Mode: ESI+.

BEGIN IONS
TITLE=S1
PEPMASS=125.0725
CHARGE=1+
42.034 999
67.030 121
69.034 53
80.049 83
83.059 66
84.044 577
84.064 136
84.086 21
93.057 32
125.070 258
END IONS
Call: Ion formula C6H9N2O+; adduct and structure open. Eluted at 56.4 min.

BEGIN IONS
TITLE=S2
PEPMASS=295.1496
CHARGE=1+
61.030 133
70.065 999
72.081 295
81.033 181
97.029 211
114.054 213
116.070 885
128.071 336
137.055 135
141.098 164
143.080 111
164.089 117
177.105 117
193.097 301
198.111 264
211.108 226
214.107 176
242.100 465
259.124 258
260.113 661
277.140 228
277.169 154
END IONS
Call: Ion C11H23N2O7+, likely [M+H]+ of C11H22N2O7; structure open. Class: Carboxylic acids and derivatives. Eluted at 57.7 min.
Chance of each structure for C11H22N2O7 [M+H]+: NCCCC(NCC(=O)C(O)C(O)C(O)CO)C(=O)O (18%); NC(CCCNCC(=O)C(O)C(O)C(O)CO)C(=O)O (in silico) (8%); other (74%)

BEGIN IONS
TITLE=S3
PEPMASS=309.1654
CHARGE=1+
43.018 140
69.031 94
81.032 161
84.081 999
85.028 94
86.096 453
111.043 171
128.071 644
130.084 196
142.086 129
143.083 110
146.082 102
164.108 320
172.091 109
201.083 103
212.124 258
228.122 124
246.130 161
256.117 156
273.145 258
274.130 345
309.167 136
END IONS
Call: Ion C12H25N2O7+, likely [M+H]+ of C12H24N2O7; structure open. Eluted at 57.1 min.
Chance of each structure for C12H24N2O7 [M+H]+: fructosyl-lysine, NC(CCCCNCC(=O)C(O)C(O)C(O)CO)C(=O)O (27%); NCCCCC(NCC1(O)OC(CO)C(O)C1O)C(=O)O (6%); NC(CCCCNC1(CO)OC(CO)C(O)C1O)C(=O)O (4%); NC(CCCCNCC1(O)OCC(O)C(O)C1O)C(=O)O (4%); NCCCCC(NCC(=O)C(O)C(O)C(O)CO)C(=O)O (3%); other (56%)

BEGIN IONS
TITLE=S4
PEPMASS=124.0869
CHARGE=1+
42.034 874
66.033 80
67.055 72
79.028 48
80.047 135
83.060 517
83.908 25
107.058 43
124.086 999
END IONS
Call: Ion formula C6H10N3+; adduct and structure open. Eluted at 55.9 min.

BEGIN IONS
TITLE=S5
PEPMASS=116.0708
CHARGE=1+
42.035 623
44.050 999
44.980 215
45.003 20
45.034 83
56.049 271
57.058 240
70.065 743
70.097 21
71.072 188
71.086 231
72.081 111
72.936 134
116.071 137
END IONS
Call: Ion formula C5H10NO2+; adduct and structure open. Eluted at 58.4 min.

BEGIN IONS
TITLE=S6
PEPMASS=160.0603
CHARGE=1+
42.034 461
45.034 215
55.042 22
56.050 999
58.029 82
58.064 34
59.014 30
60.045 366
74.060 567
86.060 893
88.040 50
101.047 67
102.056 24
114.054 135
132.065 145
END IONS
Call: Ion formula C6H10NO4+; adduct and structure open. Eluted at 58.2 min.

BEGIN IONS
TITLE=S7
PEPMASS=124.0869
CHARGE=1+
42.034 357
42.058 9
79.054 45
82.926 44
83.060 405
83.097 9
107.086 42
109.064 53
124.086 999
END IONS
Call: Ion formula C6H10N3+; adduct and structure open. Eluted at 58.4 min.

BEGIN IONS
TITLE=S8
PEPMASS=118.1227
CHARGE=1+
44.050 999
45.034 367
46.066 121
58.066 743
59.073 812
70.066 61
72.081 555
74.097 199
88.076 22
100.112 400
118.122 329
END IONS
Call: N,N-Diethylethanolamine, C6H15NO, [M+H]+, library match (level 2). SMILES CCN(CC)CCO. Eluted at 55.6 min.

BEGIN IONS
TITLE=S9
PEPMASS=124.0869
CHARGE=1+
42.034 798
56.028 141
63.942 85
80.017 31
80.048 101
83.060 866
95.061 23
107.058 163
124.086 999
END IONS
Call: Ion formula C6H10N3+; adduct and structure open. Eluted at 58.3 min.

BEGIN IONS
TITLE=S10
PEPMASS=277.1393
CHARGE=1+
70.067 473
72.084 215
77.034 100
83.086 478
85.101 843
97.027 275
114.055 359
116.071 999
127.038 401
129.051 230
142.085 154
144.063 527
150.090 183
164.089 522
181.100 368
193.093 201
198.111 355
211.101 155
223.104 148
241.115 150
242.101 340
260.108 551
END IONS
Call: Ion formula C11H21N2O6+; adduct and structure open. Class: Carboxylic acids and derivatives. Eluted at 57.0 min.

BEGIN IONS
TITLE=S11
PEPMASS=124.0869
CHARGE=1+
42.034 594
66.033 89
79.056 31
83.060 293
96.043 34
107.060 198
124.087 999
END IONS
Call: Ion formula C6H10N3+; adduct and structure open. Eluted at 55.4 min.

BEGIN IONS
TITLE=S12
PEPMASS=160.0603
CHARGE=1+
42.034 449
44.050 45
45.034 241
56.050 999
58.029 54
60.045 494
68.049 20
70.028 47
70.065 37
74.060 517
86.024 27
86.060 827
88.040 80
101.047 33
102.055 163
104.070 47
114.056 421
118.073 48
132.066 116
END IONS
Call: Ion formula C6H10NO4+; adduct and structure open. Class: Carboxylic acids and derivatives. May be an in-source fragment. Eluted at 58.1 min.

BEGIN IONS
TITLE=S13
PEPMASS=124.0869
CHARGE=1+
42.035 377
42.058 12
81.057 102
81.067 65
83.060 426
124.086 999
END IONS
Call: Ion formula C6H10N3+; adduct and structure open. Eluted at 56.5 min.

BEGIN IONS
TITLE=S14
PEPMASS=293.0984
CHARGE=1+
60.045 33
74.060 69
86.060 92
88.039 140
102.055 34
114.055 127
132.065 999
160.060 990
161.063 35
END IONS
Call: Putatively EDTA (C10H16N2O8, [M+H]+): O=C(O)CN(CCN(CC(=O)O)CC(=O)O)CC(=O)O. Eluted at 58.2 min.

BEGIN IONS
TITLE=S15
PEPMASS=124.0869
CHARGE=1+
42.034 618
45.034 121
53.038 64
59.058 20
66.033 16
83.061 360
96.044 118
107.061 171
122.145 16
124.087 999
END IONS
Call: Ion formula C6H10N3+; adduct and structure open. Eluted at 56.0 min.

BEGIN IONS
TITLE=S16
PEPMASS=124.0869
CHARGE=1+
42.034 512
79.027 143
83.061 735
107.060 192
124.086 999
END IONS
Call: Ion formula C6H10N3+; adduct and structure open. Eluted at 55.4 min.

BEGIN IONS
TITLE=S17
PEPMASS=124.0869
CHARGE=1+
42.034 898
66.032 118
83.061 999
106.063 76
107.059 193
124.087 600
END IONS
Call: Ion formula C6H10N3+; adduct and structure open. Eluted at 57.6 min.

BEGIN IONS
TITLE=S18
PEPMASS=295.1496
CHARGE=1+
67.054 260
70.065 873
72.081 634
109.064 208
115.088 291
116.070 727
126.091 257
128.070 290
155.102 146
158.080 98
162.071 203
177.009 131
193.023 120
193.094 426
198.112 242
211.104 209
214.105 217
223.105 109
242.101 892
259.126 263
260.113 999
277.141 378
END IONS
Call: Ion C11H23N2O7+, likely [M+H]+ of C11H22N2O7; structure open. Eluted at 56.6 min.
Chance of each structure for C11H22N2O7 [M+H]+: NCCCC(NCC(=O)C(O)C(O)C(O)CO)C(=O)O (18%); NC(CCCNCC(=O)C(O)C(O)C(O)CO)C(=O)O (in silico) (8%); other (74%)

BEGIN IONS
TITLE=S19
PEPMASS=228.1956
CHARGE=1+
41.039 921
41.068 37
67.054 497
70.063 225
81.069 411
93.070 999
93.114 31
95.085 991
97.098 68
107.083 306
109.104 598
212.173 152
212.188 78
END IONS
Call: Ion formula C13H26NO2+; adduct and structure open. Eluted at 56.5 min.

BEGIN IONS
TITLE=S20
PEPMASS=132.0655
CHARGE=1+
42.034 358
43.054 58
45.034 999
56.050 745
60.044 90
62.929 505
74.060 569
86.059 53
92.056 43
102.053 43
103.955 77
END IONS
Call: Ion formula C5H10NO3+; adduct and structure open. Eluted at 58.2 min.

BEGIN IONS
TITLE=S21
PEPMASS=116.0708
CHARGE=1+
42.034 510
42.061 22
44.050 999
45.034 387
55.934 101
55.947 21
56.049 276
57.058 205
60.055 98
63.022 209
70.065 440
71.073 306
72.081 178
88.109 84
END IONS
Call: Ion formula C5H10NO2+; adduct and structure open. Eluted at 58.4 min.

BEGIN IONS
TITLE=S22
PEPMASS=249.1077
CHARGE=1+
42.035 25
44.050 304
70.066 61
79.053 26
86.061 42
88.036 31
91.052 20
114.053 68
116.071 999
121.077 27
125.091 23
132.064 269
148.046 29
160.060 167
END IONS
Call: Ion C9H17N2O6+, likely [M+H]+ of C9H16N2O6; structure open. Class: Carboxylic acids and derivatives. Eluted at 58.2 min.
Chance of each structure for C9H16N2O6 [M+H]+: 2-[2-[bis(carboxymethyl)amino]ethyl-methylamino]acetic acid, CN(CCN(CC(=O)O)CC(=O)O)CC(=O)O (39%); CC(NCCN(CC(=O)O)CC(=O)O)C(=O)O (in silico) (3%); other (58%)

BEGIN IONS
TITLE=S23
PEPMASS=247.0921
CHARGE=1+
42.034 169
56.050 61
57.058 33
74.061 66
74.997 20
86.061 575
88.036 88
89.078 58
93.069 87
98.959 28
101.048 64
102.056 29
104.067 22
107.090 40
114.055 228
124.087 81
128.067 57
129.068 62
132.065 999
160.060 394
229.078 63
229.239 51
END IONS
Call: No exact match. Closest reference: EDTA, O=C(O)CN(CCN(CC(=O)O)CC(=O)O)CC(=O)O ([M+H]+ 293.0979), shifted by -46.0055 (-CH2O2). Likely C9H14N2O6, observed as [M+H]+. The scaffold is a hypothesis. Eluted at 58.3 min.

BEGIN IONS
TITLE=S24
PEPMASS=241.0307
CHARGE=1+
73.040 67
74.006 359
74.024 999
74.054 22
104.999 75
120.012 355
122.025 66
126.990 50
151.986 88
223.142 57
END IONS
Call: [M+H]+, C6H12N2O4S2, NC(CSSCC(N)C(=O)O)C(=O)O, Cystine [level 2]. Eluted at 57.7 min.

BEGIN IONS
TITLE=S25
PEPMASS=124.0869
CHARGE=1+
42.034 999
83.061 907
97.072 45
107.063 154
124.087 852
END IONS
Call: Ion formula C6H10N3+; adduct and structure open. Eluted at 57.0 min.

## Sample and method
Sample origin: Homo sapiens
Instrument: 6545 Q-TOF LC/MS
Dose: 12 uL injection
Dataset: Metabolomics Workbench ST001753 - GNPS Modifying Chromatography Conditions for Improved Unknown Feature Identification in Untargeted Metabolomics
Keywords: GNPS
